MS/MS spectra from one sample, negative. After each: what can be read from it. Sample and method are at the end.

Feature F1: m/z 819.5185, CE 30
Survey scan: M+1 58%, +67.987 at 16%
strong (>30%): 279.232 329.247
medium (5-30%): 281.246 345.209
Ion formula probably C46H76O10P-. Retention time: 12.9 min.
Assigned peaks: 279.232: C18H31O2-; 329.247: C22H33O2-

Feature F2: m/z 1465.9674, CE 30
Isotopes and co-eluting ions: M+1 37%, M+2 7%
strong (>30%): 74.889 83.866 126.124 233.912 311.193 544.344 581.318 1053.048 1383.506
Unknown. Retention time: 13.6 min.

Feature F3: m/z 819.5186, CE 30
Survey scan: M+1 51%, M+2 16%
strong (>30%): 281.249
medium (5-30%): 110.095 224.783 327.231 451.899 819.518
Ion formula probably C46H76O10P-. Retention time: 13.2 min.
Assigned peaks: 281.249: C18H33O2-; 327.231: C15H36O5P-; 819.518: precursor

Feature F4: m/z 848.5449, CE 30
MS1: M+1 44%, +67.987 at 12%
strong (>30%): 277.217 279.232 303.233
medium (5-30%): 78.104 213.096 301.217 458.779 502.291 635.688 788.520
PC 38:7, C46H78NO8P, [M+HCOO]-; phosphatidylcholine by its class-specific fragments. Retention time: 13.5 min.
Assigned peaks: 277.217: C18H29O2-; 279.232: C18H31O2-; 301.217: C20H29O2-; 303.233: C20H31O2-

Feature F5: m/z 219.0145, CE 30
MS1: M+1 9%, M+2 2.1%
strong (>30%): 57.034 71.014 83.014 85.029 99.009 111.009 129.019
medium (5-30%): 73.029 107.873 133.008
The ion is C7H7O8-. Retention time: 13.5 min.
Assigned peaks: 57.034: C3H5O-; 71.014: C3H3O2-; 73.029: C3H5O2-; 83.014: C4H3O2-; 85.029: C4H5O2-; 99.009: C4H3O3-; 111.009: C5H3O3-; 129.019: C5H5O4- (loss of C2H2O4)

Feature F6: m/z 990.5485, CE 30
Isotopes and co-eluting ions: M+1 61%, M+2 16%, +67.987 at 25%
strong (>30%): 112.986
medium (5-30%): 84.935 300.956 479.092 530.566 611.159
Not annotated. Retention time: 13.1 min.

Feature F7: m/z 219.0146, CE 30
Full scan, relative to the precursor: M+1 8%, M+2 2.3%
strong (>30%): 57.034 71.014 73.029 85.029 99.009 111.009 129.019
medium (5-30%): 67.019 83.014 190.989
The ion is C7H7O8-. Retention time: 13.3 min.
Assigned peaks: 57.034: C3H5O-; 67.019: C4H3O-; 71.014: C3H3O2-; 73.029: C3H5O2-; 83.014: C4H3O2-; 85.029: C4H5O2-; 99.009: C4H3O3-; 111.009: C5H3O3-; 129.019: C5H5O4- (loss of C2H2O4)

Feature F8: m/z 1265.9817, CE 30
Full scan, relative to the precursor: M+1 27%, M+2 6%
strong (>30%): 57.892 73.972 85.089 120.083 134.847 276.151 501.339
No confident match or formula. Retention time: 13.5 min.

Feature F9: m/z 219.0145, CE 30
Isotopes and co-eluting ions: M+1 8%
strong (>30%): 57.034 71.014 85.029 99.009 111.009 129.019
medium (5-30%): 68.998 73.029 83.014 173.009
The ion is C7H7O8-. Retention time: 12.8 min.
Assigned peaks: 57.034: C3H5O-; 68.998: C3HO2-; 71.014: C3H3O2-; 73.029: C3H5O2-; 83.014: C4H3O2-; 85.029: C4H5O2-; 99.009: C4H3O3-; 111.009: C5H3O3-; 129.019: C5H5O4- (loss of C2H2O4); 173.009: C6H5O6- (loss of CH2O2)

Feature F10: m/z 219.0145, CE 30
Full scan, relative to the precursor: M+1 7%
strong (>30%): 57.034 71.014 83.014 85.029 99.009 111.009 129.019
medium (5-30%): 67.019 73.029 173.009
The ion is C7H7O8-. Retention time: 13.1 min.
Assigned peaks: 57.034: C3H5O-; 67.019: C4H3O-; 71.014: C3H3O2-; 73.029: C3H5O2-; 83.014: C4H3O2-; 85.029: C4H5O2-; 99.009: C4H3O3-; 111.009: C5H3O3-; 129.019: C5H5O4- (loss of C2H2O4); 173.009: C6H5O6- (loss of CH2O2)

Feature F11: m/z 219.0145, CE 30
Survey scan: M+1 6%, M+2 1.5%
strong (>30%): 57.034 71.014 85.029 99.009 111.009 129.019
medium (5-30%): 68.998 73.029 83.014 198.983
The ion is C7H7O8-. Retention time: 12.9 min.
Assigned peaks: 57.034: C3H5O-; 68.998: C3HO2-; 71.014: C3H3O2-; 73.029: C3H5O2-; 83.014: C4H3O2-; 85.029: C4H5O2-; 99.009: C4H3O3-; 111.009: C5H3O3-; 129.019: C5H5O4- (loss of C2H2O4)

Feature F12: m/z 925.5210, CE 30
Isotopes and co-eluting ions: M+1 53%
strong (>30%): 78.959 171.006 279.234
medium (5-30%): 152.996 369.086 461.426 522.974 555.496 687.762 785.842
Not annotated. Retention time: 13.2 min.

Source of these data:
Instrument: Thermo Q Exactive Orbitrap
Study design: Heart lipidomics of wild type and CHCHD10 S55L heterozygous knock-in mice fed a control or high fat diet from in utero until 75 days. The study tests how high fat diet alters the heart lipid profile in mutant versus wild type mice.
Method: negative mode
Run type: pooled QC
This injection: sample source: Heart; material: Heart; genotype: WT
Title: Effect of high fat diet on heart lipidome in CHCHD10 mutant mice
